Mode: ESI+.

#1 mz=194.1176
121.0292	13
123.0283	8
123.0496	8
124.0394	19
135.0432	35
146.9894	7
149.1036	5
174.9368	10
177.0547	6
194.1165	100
Likely formula C11H15NO2 ([M+H]+, ion C11H16NO2+). (p = 0.91). Retention 93 s.
Peak assignments: 194.1165 C11H16NO2+ precursor; 135.0432 C8H7O2+; 124.0394 C6H6NO2+; 121.0292 C7H5O2+

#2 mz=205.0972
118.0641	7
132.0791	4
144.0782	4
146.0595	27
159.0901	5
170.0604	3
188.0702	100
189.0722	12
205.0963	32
Level 2: Tryptophan | C11H12N2O2 | [M+H]+ | NC(Cc1c[nH]c2ccccc12)C(=O)O Alternative with the same formula: O=C(O)CNCc1c[nH]c2ccccc12. Compound class: Organoheterocyclic compounds > Indoles and derivatives. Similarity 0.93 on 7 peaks. Retention 94 s.
Peak assignments: 205.0963 C11H13N2O2+ precursor; 188.0702 C11H10NO2+; 170.0604 C11H8NO+; 146.0595 C9H8NO+; 118.0641 C8H8N+

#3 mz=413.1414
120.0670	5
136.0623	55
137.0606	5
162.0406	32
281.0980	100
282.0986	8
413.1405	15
[M+H]+, C15H20N6O8, CC(O)C(NC(=O)Nc1ncnc2c1ncn2C1OC(CO)C(O)C1O)C(=O)O, N6-Threonylcarbamoyladenosine [level 2]. (Purine nucleosides). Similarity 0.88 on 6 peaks. Retention 102 s.
Peak assignments: 413.1405 C15H21N6O8+ precursor; 136.0623 C5H6N5+ protonated adenine; 120.0670 C4H10NO3+ (piece *NC(C(=O)O)C(C)O)

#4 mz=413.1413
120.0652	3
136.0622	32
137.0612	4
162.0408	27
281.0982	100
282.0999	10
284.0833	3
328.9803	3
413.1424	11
Tentative: N6-Threonylcarbamoyladenosine (C15H20N6O8, [M+H]+), C1(O)C(CO)OC(n2cnc3c(NC(=O)NC(C(=O)O)C(C)O)ncnc32)C1O, or a close isomer. Belongs to Nucleosides, nucleotides, and analogues / Purine nucleosides. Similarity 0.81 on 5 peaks. Retention 103 s.
Peak assignments: 413.1424 C15H21N6O8+ precursor; 136.0622 C5H6N5+; 120.0652 C4H10NO3+

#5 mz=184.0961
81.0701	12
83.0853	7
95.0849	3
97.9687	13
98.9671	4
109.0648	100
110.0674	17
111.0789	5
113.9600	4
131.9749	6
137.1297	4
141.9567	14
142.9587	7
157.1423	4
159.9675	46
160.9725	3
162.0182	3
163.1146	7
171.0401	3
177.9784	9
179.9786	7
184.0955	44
Composition C9H14NO3+; not identified further. Class: Carboxylic acids and derivatives. (p = 0.99). Retention 119 s.
Peak assignments: 184.0955 C9H14NO3+ precursor; 109.0648 C7H9O+; 83.0853 C6H11+; 81.0701 C6H9+

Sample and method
Species: Mus musculus
Acquired on: Bruker impact HD (Q-TOF)
Time: embryonic day 17.5
Data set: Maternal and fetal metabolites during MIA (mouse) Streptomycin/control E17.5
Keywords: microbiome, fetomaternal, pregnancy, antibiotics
